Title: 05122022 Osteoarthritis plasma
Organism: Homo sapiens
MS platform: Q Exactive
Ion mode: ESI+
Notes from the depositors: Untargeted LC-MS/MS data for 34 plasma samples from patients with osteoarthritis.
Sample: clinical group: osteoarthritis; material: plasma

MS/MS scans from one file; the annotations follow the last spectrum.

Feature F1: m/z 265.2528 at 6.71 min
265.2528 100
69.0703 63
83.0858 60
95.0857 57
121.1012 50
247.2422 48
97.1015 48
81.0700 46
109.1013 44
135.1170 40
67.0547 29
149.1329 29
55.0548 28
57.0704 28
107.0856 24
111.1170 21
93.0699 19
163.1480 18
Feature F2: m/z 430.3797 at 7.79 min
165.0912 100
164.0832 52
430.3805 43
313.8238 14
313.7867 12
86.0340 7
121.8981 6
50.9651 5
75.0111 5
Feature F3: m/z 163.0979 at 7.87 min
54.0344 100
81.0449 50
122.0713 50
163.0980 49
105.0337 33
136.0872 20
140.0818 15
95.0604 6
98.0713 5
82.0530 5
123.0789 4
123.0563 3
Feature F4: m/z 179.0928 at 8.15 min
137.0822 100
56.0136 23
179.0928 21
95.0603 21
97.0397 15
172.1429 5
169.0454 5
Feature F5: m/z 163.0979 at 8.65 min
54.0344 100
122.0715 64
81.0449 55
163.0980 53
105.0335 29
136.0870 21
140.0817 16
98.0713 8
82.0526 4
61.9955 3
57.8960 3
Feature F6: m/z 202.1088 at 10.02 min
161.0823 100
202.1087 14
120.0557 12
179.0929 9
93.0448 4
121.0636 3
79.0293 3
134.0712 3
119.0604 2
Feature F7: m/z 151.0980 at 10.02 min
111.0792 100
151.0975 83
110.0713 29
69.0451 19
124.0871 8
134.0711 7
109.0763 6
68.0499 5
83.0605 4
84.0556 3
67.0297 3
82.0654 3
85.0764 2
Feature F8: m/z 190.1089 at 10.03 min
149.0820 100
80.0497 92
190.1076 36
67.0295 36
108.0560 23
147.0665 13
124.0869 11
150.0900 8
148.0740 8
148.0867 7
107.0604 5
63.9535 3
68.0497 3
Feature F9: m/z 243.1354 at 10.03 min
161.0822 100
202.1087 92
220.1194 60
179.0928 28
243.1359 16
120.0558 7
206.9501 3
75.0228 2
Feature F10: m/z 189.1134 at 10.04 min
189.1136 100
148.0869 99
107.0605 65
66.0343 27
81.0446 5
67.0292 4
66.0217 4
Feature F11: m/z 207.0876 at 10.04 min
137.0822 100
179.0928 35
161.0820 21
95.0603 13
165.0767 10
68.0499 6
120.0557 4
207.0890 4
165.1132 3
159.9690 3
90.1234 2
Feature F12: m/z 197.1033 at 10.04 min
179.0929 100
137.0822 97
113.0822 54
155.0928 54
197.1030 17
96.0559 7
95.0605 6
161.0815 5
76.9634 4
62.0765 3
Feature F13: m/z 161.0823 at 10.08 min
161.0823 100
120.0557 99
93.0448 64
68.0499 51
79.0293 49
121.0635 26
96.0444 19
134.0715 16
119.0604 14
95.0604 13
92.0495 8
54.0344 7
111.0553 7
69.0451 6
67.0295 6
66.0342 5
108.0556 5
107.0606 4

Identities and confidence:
F1 (265.2528): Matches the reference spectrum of FA 18:1: C18H34O2, ion [M+H-H2O]+. Class: fatty acid.
F2 (430.3797): No confident match or formula.
F3 (163.0979): The ion is C8H11N4+.
F4 (179.0928): The ion is C8H11N4O+.
F5 (163.0979): The ion is C8H11N4+.
F6 (202.1088): The ion is C10H12N5+.
F7 (151.0980): The ion is C7H11N4+.
F8 (190.1089): The ion is C9H12N5+.
F9 (243.1354): The ion is C12H15N6+. Another ion of the same compound would help confirm this.
F10 (189.1134): The ion is C10H13N4+.
F11 (207.0876): The ion is C9H11N4O2+.
F12 (197.1033): C8H13N4O2+; most likely C8H12N4O2 as [M+H]+. No structure assigned.
F13 (161.0823): The ion is C8H9N4+.
